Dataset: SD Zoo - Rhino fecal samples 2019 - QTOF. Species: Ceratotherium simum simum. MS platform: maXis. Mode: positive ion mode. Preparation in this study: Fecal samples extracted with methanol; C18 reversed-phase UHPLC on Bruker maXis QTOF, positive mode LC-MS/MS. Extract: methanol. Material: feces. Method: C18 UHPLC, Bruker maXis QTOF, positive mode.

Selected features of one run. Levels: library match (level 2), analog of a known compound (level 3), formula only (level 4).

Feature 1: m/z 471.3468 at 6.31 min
strong (>30%): 299.257 [C18H35O3+] 201.164 [C15H21+] 189.164 [C14H21+] 187.148 [C14H19+] 175.149 [C13H19+] 161.132 [C12H17+] 159.117 [C12H15+] 121.101 [C9H13+]
medium (5-30%): 407.331 [C29H43O+ (CH2O2 + H2O lost)] 203.180 [C15H23+] 177.163 [C13H21+] 173.133 [C13H17+] 149.133 [C11H17+] 145.100 [C11H13+] 135.117 [C10H15+] 133.101 [C10H13+] 119.086 [C9H11+] 107.086 [C8H11+]
Result: C30H47O4+; most likely C30H46O4 as [M+H]+. No structure assigned. Likely class: Prenol lipids.
Possible structures (probability): 8% CC1(C)CCC2(C(=O)O)CCC3(C)C(=CCC4C5(C)CCC(=O)C(C)(CO)C5CCC43C)C2C1 as [M+H]+; 7% C=C(C)C1CCC2(C(=O)O)CCC3(C)C(CCC4C5(C)CCC(=O)C(C)(C)C5C(O)CC43C)C12 as [M+H]+; 3% Asiatic Acid, CC1CCC2(C(=O)O)CCC3(C)C(=CCC4C5(C)CC(O)C(O)C(C)(CO)C5CCC43C)C2C1C as [M+H-H2O]+; 82% something else

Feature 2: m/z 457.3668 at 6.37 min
strong (>30%): 313.275 [C19H37O3+] 189.165 [C14H21+] 187.149 [C14H19+] 177.164 [C13H21+] 175.149 [C13H19+] 173.134 [C13H17+] 163.149 [C12H19+] 161.133 [C12H17+] 159.117 [C12H15+] 149.133 [C11H17+] 147.117 [C11H15+] 135.117 [C10H15+] 133.102 [C10H13+] 121.103 [C9H13+] 119.086 [C9H11+] 109.101 [C8H13+] 107.086 [C8H11+] 95.086 [C7H11+]
Result: The ion is C30H49O3+. Likely class: Prenol lipids.

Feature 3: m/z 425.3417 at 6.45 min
strong (>30%): 217.160 [C15H21O+] 189.164 [C14H21+] 187.150 [C14H19+] 177.164 [C13H21+] 175.149 [C13H19+] 173.131 163.149 [C12H19+] 161.134 [C12H17+] 159.117 [C12H15+] 149.133 [C11H17+] 147.116 [C11H15+] 145.103 [C11H13+] 135.116 [C10H15+] 133.102 [C10H13+] 119.087 [C9H11+] 109.102 [C8H13+] 105.070 [C8H9+] 95.085 [C7H11+]
Result: The ion is C29H45O2+.

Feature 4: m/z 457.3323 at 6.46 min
strong (>30%): 203.180 [C15H23+] 203.143 [C14H19O+] 189.164 [C14H21+] 187.149 [C14H19+] 185.133 [C14H17+] 177.165 [C13H21+] 175.148 [C13H19+] 173.133 [C13H17+] 171.117 [C13H15+] 161.132 [C12H17+] 159.117 [C12H15+] 149.133 [C11H17+] 147.117 [C11H15+] 145.101 [C11H13+] 135.117 [C10H15+] 133.102 [C10H13+] 121.101 [C9H13+] 119.086 [C9H11+]
Result: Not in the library, but it fragments like Betulonic acid (C=C(C)C1CCC2(C(=O)O)CCC3(C)C(CCC4C5(C)CCC(=O)C(C)(C)C5CCC43C)C12) offset by +1.9793 = +O -CH2. So [M+H]+ of C29H44O4. The link is tentative.

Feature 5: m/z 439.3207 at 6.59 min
strong (>30%): 425.343 266.285 199.149 [C15H19+] 189.164 [C14H21+] 187.150 [C14H19+] 177.165 [C13H21+] 175.149 [C13H19+] 173.133 [C13H17+] 163.148 [C12H19+] 161.133 [C12H17+] 159.118 [C12H15+] 149.134 [C11H17+] 147.117 [C11H15+] 145.102 [C11H13+] 133.102 [C10H13+] 121.102 [C9H13+] 119.086 [C9H11+] 109.102 [C8H13+]
Result: The ion is C29H43O3+.

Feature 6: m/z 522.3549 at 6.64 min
strong (>30%): 184.074 [C5H15NO4P+]
medium (5-30%): 522.355 [C26H53NO7P+ (precursor)] 465.333 [C24H50O6P+ (C2H3NO lost)] 185.077 125.001 [C2H6O4P+] 104.107 [C5H14NO+] 86.097 [C5H12N+]
weak (<5%): 519.333 519.265 504.343 [C26H51NO6P+ (H2O lost)] 339.293 258.110 [C8H21NO6P+] 181.082 165.128 137.060 133.101 123.043 121.103
Result: Level 3: LPC 18:1 | C26H52NO7P | [M+H]+.

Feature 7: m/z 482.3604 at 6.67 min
strong (>30%): 482.357 [C24H53NO6P+ (precursor)] 313.275 [C19H37O3+] 184.074 [C5H15NO4P+] 125.001 [C2H6O4P+] 104.107 [C5H14NO+]
medium (5-30%): 479.308 314.278 237.110 185.074 177.163 [C13H21+] 159.119 135.083 123.043 119.087 [C9H11+] 105.112 98.985 [H4O4P+] 95.086 [C7H11+] 86.098 [C5H12N+]
Result: C24H53NO6P+; most likely C24H52NO6P as [M+H]+. No structure assigned. Likely class: Glycerophospholipids.

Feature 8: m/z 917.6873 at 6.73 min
strong (>30%): 442.342 441.337 [C29H45O3+] 423.322 247.169 [C16H23O2+] 177.164 [C13H21+]
medium (5-30%): 915.558 424.332 359.264 265.178 219.137 [C14H19O2+] 204.182 203.178 201.165 [C15H21+] 191.180 [C14H23+] 187.150 [C14H19+] 173.132 [C13H17+] 149.134 [C11H17+] 133.101 [C10H13+]
Result: The ion is C58H93O8+.

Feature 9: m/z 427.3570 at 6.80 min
strong (>30%): 215.180 [C16H23+] 201.164 [C15H21+] 189.165 [C14H21+] 187.149 [C14H19+] 175.148 [C13H19+] 173.133 [C13H17+] 163.148 [C12H19+] 161.133 [C12H17+] 159.117 [C12H15+] 149.133 [C11H17+] 147.118 [C11H15+] 145.102 [C11H13+] 135.118 [C10H15+] 133.102 [C10H13+] 121.102 [C9H13+] 119.086 [C9H11+] 109.101 [C8H13+] 95.086 [C7H11+]
Result: The ion is C29H47O2+.

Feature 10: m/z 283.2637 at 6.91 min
strong (>30%): 163.148 149.133 [C11H17+] 135.117 [C10H15+] 121.102 [C9H13+] 111.081 [C7H11O+] 109.103 [C8H13+] 107.086 [C8H11+] 97.102 [C7H13+] 97.065 [C6H9O+] 95.086 [C7H11+] 93.070 [C7H9+] 83.086 [C6H11+] 81.071 [C6H9+] 79.055 [C6H7+] 69.072 [C5H9+]
medium (5-30%): 139.112 [C9H15O+] 125.097 [C8H13O+] 67.056
Result: C18H35O2+; most likely C18H34O2 as [M+H]+. No structure assigned. Likely class: Fatty Acyls.

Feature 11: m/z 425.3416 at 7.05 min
strong (>30%): 201.164 [C15H21+] 189.164 [C14H21+] 187.149 [C14H19+] 177.164 [C13H21+] 175.149 [C13H19+] 173.133 [C13H17+] 161.133 [C12H17+] 159.117 [C12H15+] 149.133 [C11H17+] 147.117 [C11H15+] 145.101 [C11H13+] 135.117 [C10H15+] 133.101 [C10H13+] 121.101 [C9H13+] 119.086 [C9H11+] 109.102 [C8H13+] 107.087 [C8H11+] 95.086 [C7H11+]
Result: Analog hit: Betulonic acid | C=C(C)C1CCC2(C(=O)O)CCC3(C)C(CCC4C5(C)CCC(=O)C(C)(C)C5CCC43C)C12 | [M+H]+ | delta -30.0106 | -CH2O. So [M+H]+ of C29H44O2. Treat the relationship as a lead only.

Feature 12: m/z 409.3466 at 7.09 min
strong (>30%): 409.349 [C29H45O+ (precursor)] 215.179 [C16H23+] 203.178 201.165 [C15H21+] 159.118 [C12H15+]
medium (5-30%): 189.165 [C14H21+] 177.164 [C13H21+] 175.148 [C13H19+] 173.133 [C13H17+] 161.131 149.132 [C11H17+] 145.101 [C11H13+] 135.118 [C10H15+] 133.100 121.102 [C9H13+] 109.102 [C8H13+] 105.071 [C8H9+] 95.087 [C7H11+]
Result: The ion is C29H45O+.

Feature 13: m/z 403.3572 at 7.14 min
strong (>30%): 385.347 [C27H45O+ (H2O lost)] 243.213 [C18H27+] 215.180 [C16H23+] 175.148 [C13H19+] 161.132 [C12H17+] 149.132 [C11H17+] 147.118 [C11H15+] 135.117 [C10H15+] 133.101 [C10H13+] 121.101 [C9H13+] 119.087 [C9H11+] 107.086 [C8H11+] 95.085 [C7H11+]
medium (5-30%): 386.349 229.195 [C17H25+] 201.166 [C15H21+] 189.163 [C14H21+] 109.103
Result: The ion is C27H47O2+. Likely class: Steroids and steroid derivatives.

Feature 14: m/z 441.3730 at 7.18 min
strong (>30%): 229.195 [C17H25+] 215.180 [C16H23+] 203.180 [C15H23+] 201.164 [C15H21+] 189.164 [C14H21+] 175.149 [C13H19+] 163.149 [C12H19+] 161.133 [C12H17+] 159.117 [C12H15+] 149.133 [C11H17+] 147.117 [C11H15+] 135.117 [C10H15+] 133.102 [C10H13+] 121.102 [C9H13+] 119.086 [C9H11+] 109.102 [C8H13+] 107.086 [C8H11+] 95.086 [C7H11+]
Result: Soyaspongenol C, C30H48O2, [M+H]+, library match (level 2). SMILES CC1(C)C=CC2(C)CCC3(C)C(=CCC4C5(C)CCC(O)C(C)(CO)C5CCC43C)C2C1. Compound class: Lipids and lipid-like molecules / Prenol lipids.

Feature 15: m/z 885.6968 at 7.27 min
strong (>30%): 177.164 [C13H21+]
medium (5-30%): 426.345 425.342 [C29H45O2+] 397.347 [C28H45O+] 379.337 [C28H43+] 249.185 [C16H25O2+] 203.180 [C15H23+] 191.180 [C14H23+] 189.165 [C14H21+] 178.168
weak (<5%): 443.351 380.340 247.170 235.170 [C15H23O2+] 204.184 175.149 163.149 149.133
Result: The ion is C58H93O6+.

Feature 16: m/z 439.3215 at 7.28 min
strong (>30%): 177.164 [C13H21+]
medium (5-30%): 229.195 [C17H25+] 215.181 [C16H23+] 203.180 [C15H23+] 201.164 [C15H21+] 189.165 [C14H21+] 175.148 [C13H19+] 163.148 [C12H19+] 161.133 [C12H17+] 149.133 [C11H17+] 147.118 [C11H15+] 135.118 [C10H15+] 133.102 [C10H13+] 121.102 [C9H13+] 119.086 [C9H11+] 109.102 [C8H13+] 107.086 [C8H11+] 95.086 [C7H11+]
Result: The ion is C29H43O3+.

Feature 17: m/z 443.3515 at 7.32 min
strong (>30%): 177.164 [C13H21+]
medium (5-30%): 203.180 [C15H23+] 201.164 [C15H21+] 189.164 [C14H21+] 178.168 175.148 [C13H19+] 163.148 [C12H19+] 161.133 [C12H17+] 149.133 [C11H17+] 147.117 [C11H15+] 135.117 [C10H15+] 133.102 [C10H13+] 121.102 [C9H13+] 119.086 [C9H11+] 109.101 [C8H13+] 107.086 [C8H11+] 95.086 [C7H11+]
weak (<5%): 191.180 [C14H23+]
Result: C29H47O3+; most likely C29H46O3 as [M+H]+. No structure assigned. Likely class: Prenol lipids.

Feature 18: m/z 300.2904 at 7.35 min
strong (>30%): 283.265 [C18H35O2+ (NH3 lost)] 282.280 [C18H36NO+ (H2O lost)]
medium (5-30%): 284.266 109.101 95.086 85.102 [C6H13+] 81.070 71.087 [C5H11+] 62.062
weak (<5%): 147.119 123.116 123.081 119.088 105.069 97.102 [C7H13+] 83.087 79.057 67.056
Result: C18H37NO2, [M+H]+: Palmitoylethanolamide or an isomer (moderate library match). CCCCCCCCCCCCCCCC(=O)NCCO Branching and double-bond position are not determined by this spectrum. Belongs to Carboximidic acids and derivatives.

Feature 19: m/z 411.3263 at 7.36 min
strong (>30%): 411.326 [C28H43O2+ (precursor)]
medium (5-30%): 217.159 [C15H21O+] 203.144 [C14H19O+]
weak (<5%): 368.268 243.174 [C17H23O+] 203.180 [C15H23+] 189.165 [C14H21+] 189.128 [C13H17O+] 187.149 [C14H19+] 175.149 [C13H19+] 175.112 [C12H15O+] 161.132 [C12H17+] 159.117 [C12H15+] 147.117 [C11H15+] 133.102 [C10H13+] 121.102 [C9H13+] 119.086 [C9H11+] 109.102 [C8H13+]
Result: The ion is C28H43O2+.

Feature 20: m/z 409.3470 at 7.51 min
strong (>30%): 409.344 [C29H45O+ (precursor)] 217.161 [C15H21O+] 203.143 [C14H19O+] 201.165 [C15H21+] 189.164 [C14H21+] 177.165 [C13H21+] 175.149 [C13H19+] 173.132 [C13H17+] 163.148 [C12H19+] 161.132 [C12H17+] 159.116 [C12H15+] 147.117 [C11H15+] 135.118 [C10H15+] 133.102 [C10H13+] 121.101 [C9H13+] 119.086 [C9H11+] 109.101 [C8H13+] 107.086 [C8H11+]
Result: The ion is C29H45O+.

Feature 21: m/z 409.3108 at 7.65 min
strong (>30%): 409.311 [C28H41O2+ (precursor)]
medium (5-30%): 217.160 [C15H21O+] 203.145 [C14H19O+] 189.127 [C13H17O+] 161.132 [C12H17+]
weak (<5%): 201.163 [C15H21+] 189.165 [C14H21+] 175.149 [C13H19+] 175.113 [C12H15O+] 173.133 [C13H17+] 163.147 [C12H19+] 159.118 [C12H15+] 147.116 [C11H15+] 135.118 [C10H15+] 133.100 121.102 [C9H13+] 119.087 [C9H11+] 109.101 [C8H13+]
Result: Best ion formula, uncertain: C28H41O2+.

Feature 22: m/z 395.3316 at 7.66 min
strong (>30%): 201.166 [C15H21+] 191.179 [C14H23+] 189.164 [C14H21+] 187.149 [C14H19+] 163.148 [C12H19+] 161.135 [C12H17+] 149.132 [C11H17+] 145.102 [C11H13+] 135.117 [C10H15+] 133.102 [C10H13+] 121.102 [C9H13+] 107.087 [C8H11+] 95.086 [C7H11+]
medium (5-30%): 191.144 [C13H19O+] 177.163 [C13H21+] 175.148 [C13H19+] 147.117 [C11H15+] 109.102 [C8H13+]
Result: The ion is C28H43O+.

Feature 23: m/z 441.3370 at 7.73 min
strong (>30%): 203.180 [C15H23+] 201.165 [C15H21+] 189.164 [C14H21+] 187.149 [C14H19+] 175.148 [C13H19+] 149.133 [C11H17+] 147.117 [C11H15+] 135.117 [C10H15+] 133.102 [C10H13+] 121.101 [C9H13+] 119.086 [C9H11+] 107.086 [C8H11+] 95.086 [C7H11+]
medium (5-30%): 177.164 [C13H21+] 163.148 [C12H19+] 161.133 [C12H17+] 145.102 [C11H13+] 109.102 [C8H13+]
Result: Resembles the [M+H-H2O]+ spectrum of arjunic acid (CC1(C)CCC2(C(=O)O)CCC3(C)C(=CCC4C5(C)CC(O)C(O)C(C)(C)C5CCC43C)C2C1O, m/z 471.3469); the precursor differs by -CH2O. Ion formula C29H45O3+. The scaffold is a hypothesis.

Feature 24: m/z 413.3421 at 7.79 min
strong (>30%): 395.330 [C28H43O+ (H2O lost)] 245.191 [C17H25O+] 215.180 [C16H23+] 203.180 [C15H23+] 201.164 [C15H21+] 189.166 [C14H21+] 187.150 [C14H19+] 177.166 [C13H21+] 175.148 [C13H19+] 163.149 [C12H19+] 161.134 [C12H17+] 149.133 [C11H17+] 147.117 [C11H15+] 145.102 [C11H13+] 121.102 [C9H13+] 119.086 [C9H11+] 109.102 [C8H13+] 107.086 [C8H11+]
Result: The ion is C28H45O2+.

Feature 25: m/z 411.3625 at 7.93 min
strong (>30%): 203.180 [C15H23+] 201.166 [C15H21+] 191.181 [C14H23+] 189.164 [C14H21+] 177.165 [C13H21+] 175.148 [C13H19+] 163.149 [C12H19+] 161.133 [C12H17+] 149.133 [C11H17+] 147.117 [C11H15+] 135.117 [C10H15+] 133.101 [C10H13+] 123.117 [C9H15+] 121.102 [C9H13+] 119.086 [C9H11+] 109.102 [C8H13+] 107.086 [C8H11+] 95.086 [C7H11+]
Result: The ion is C29H47O+. Likely class: Prenol lipids.

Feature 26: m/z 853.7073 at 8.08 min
strong (>30%): 428.360 427.357 [C29H47O2+] 409.347 [C29H45O+]
medium (5-30%): 410.351 391.337 [C29H43+] 247.205 [C17H27O+] 233.190 [C16H25O+] 219.175 [C15H23O+] 215.180 [C16H23+] 207.174 [C14H23O+] 203.180 [C15H23+] 201.164 [C15H21+] 193.159 [C13H21O+] 189.165 [C14H21+] 187.149 [C14H19+] 177.165 [C13H21+] 175.149 [C13H19+] 163.149 [C12H19+]
Result: The ion is C58H93O4+.

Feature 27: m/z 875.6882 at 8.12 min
strong (>30%): 467.350 449.340
medium (5-30%): 873.561 873.468 468.351 465.334 450.348 341.155 211.094 [C9H16NaO4+] 195.101 123.041
weak (<5%): 459.225 311.149 295.152 197.077 159.117 [C12H15+] 137.060 135.116
Result: The ion is C58H92NaO4+. Another ion of the same compound would help confirm this.

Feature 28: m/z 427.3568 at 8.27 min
strong (>30%): 287.201 [C19H27O2+] 215.179 [C16H23+] 203.179 [C15H23+] 201.165 [C15H21+] 189.163 [C14H21+] 187.149 [C14H19+] 175.149 [C13H19+] 173.133 [C13H17+] 163.149 [C12H19+] 161.133 [C12H17+] 159.118 [C12H15+] 147.117 [C11H15+] 145.102 [C11H13+] 133.101 [C10H13+] 121.100 [C9H13+] 119.086 [C9H11+] 109.102 [C8H13+] 107.085 [C8H11+]
Result: The ion is C29H47O2+.

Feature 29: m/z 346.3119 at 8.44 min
strong (>30%): 105.070 [C8H9+]
medium (5-30%): 346.309 [C23H40NO+ (precursor)] 122.095 106.071
weak (<5%): 242.251 181.085 133.100 109.102 109.067 107.084 103.053 95.085 85.101 81.070 [C6H9+]
Result: The ion is C23H40NO+. Likely class: Fatty Acyls.

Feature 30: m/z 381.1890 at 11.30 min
strong (>30%): 381.190 [C18H30NaO7+ (precursor)] 255.122 237.111 223.094 [C10H16NaO4+] 209.078 193.084 [C9H14NaO3+] 181.084 [C8H14NaO3+] 179.068 [C8H12NaO3+] 137.059 123.043 121.063 [C6H10NaO+]
medium (5-30%): 323.145 [C15H24NaO6+ (C3H6O lost)] 321.130 [C15H22NaO6+ (C3H8O lost)] 295.152 [C14H24NaO5+ (C4H6O2 lost)] 293.174 251.122 195.100 163.073 [C8H12NaO2+]
Result: C18H30NaO7+; most likely C18H30O7 as [M+Na]+. No structure assigned.

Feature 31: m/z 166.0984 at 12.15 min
strong (>30%): 124.087 [C6H10N3+ (C2H2O lost)]
medium (5-30%): 149.089 148.114 148.088 [C8H10N3+ (H2O lost)] 135.103 125.090 122.096 121.088 83.063
Result: C8H12N3O+; most likely C8H11N3O as [M+H]+. No structure assigned. Likely class: Organonitrogen compounds.
Possible structures for C8H11N3O [M+H]+ (probability): 5% N-(4,6-dimethylpyrimidin-2-yl)acetamide, CC(=O)Nc1nc(C)cc(C)n1; 5% N-(2,5-dimethylpyrimidin-4-yl)acetamide, CC(=O)Nc1nc(C)ncc1C (in silico); 90% something else
